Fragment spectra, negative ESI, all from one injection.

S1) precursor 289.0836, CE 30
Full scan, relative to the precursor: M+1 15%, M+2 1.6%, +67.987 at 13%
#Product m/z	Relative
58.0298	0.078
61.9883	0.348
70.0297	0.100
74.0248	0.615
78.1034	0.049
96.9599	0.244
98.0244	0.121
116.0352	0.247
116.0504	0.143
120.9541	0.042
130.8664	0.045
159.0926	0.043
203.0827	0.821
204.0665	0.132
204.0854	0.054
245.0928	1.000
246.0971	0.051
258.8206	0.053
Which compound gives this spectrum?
The ion is C14H13N2O5-. Class: Carboxylic acids and derivatives. Estimated probability 1.00. Elutes at 7.3 min.
Annotated peaks: 245.0928 = C13H13N2O3-; 204.0665 = C11H10NO3-; 203.0827 = C11H11N2O2-; 159.0926 = C10H11N2-; 116.0504 = C8H6N-; 116.0352 = C4H6NO3-; 98.0244 = C4H4NO2-; 74.0248 = C2H4NO2-; 70.0297 = C3H4NO-; 58.0298 = C2H4NO-

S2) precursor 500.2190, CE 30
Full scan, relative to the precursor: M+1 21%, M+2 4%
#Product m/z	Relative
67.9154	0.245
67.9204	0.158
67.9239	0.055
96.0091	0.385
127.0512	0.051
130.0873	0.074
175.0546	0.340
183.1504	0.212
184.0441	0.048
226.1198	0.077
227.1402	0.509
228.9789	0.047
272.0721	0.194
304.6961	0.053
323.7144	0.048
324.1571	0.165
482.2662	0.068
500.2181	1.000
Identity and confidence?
The ion is C21H34N5O7S-. Class: Polypeptides. Estimated probability 1.00. Elutes at 7.3 min.
Annotated peaks: 500.2181 = precursor; 324.1571 = C15H22N3O5-; 272.0721 = C18H10NO2-; 227.1402 = C11H19N2O3-; 226.1198 = C10H16N3O3-; 184.0441 = C8H10NO2S-; 183.1504 = C10H19N2O-; 130.0873 = C6H12NO2-; 127.0512 = C5H7N2O2-; 96.0091 = C4H2NO2-

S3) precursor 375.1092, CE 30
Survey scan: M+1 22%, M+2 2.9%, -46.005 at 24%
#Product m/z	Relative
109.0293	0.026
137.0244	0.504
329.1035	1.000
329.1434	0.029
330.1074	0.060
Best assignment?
The ion is C19H19O8-. Class: Furanoid lignans. Estimated probability 1.00. Elutes at 7.3 min.
Annotated peaks: 329.1035 = C18H17O6-; 137.0244 = C7H5O3-

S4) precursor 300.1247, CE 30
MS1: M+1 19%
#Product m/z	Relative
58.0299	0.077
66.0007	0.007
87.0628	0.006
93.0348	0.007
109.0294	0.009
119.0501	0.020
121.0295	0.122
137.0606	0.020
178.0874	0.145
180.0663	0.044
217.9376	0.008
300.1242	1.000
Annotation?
The ion is C17H18NO4-. Class: Phenols. Estimated probability 1.00. Elutes at 7.4 min.
Annotated peaks: 300.1242 = precursor; 180.0663 = C9H10NO3-; 178.0874 = C10H12NO2-; 137.0606 = C8H9O2-; 121.0295 = C7H5O2-; 119.0501 = C8H7O-; 109.0294 = C6H5O2-; 93.0348 = C6H5O-; 58.0299 = C2H4NO-

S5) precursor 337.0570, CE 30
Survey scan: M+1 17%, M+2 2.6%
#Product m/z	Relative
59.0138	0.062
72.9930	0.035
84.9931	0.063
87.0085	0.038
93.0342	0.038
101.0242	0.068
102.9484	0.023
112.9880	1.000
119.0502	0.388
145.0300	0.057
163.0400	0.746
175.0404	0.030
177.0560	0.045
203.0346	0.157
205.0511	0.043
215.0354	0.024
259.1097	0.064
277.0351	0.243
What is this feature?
The ion is C15H13O9-. Class: Cinnamic acids and derivatives. Estimated probability 0.97. Elutes at 7.4 min.
Annotated peaks: 277.0351 = C13H9O7-; 205.0511 = C11H9O4-; 203.0346 = C11H7O4-; 177.0560 = C10H9O3-; 163.0400 = C9H7O3-; 145.0300 = C9H5O2-; 119.0502 = C8H7O-; 112.9880 = C4HO4-; 101.0242 = C4H5O3-; 84.9931 = C3HO3-; 59.0138 = C2H3O2-

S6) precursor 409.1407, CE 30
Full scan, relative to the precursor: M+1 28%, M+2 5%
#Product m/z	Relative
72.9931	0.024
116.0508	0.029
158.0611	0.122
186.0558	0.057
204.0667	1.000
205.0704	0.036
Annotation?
The ion is C22H21N2O6-. Class: Indoles and derivatives. Estimated probability 1.00. Elutes at 7.5 min.
Annotated peaks: 204.0667 = C11H10NO3-; 186.0558 = C11H8NO2-; 158.0611 = C10H8NO-

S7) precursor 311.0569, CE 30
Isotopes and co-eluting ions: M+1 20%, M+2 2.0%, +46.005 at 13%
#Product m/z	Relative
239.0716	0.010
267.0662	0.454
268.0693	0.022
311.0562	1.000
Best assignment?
The ion is C17H11O6-. Estimated probability 1.00. Elutes at 7.7 min.
Annotated peaks: 311.0562 = precursor; 267.0662 = C16H11O4-

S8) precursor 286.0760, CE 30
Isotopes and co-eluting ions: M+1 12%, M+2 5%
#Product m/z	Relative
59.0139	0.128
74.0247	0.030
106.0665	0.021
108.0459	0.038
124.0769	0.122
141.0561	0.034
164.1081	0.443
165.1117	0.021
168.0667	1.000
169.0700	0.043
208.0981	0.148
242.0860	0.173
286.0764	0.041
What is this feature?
Best ion formula, uncertain: C12H16NO5S-. Estimated probability 0.56. Elutes at 7.7 min.
Annotated peaks: 286.0764 = precursor; 242.0860 = C11H16NO3S-; 208.0981 = C11H14NO3-; 168.0667 = C8H10NO3-; 164.1081 = C10H14NO-; 124.0769 = C7H10NO-; 59.0139 = C2H3O2-

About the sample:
MS platform: Thermo Scientific Q Exactive Plus
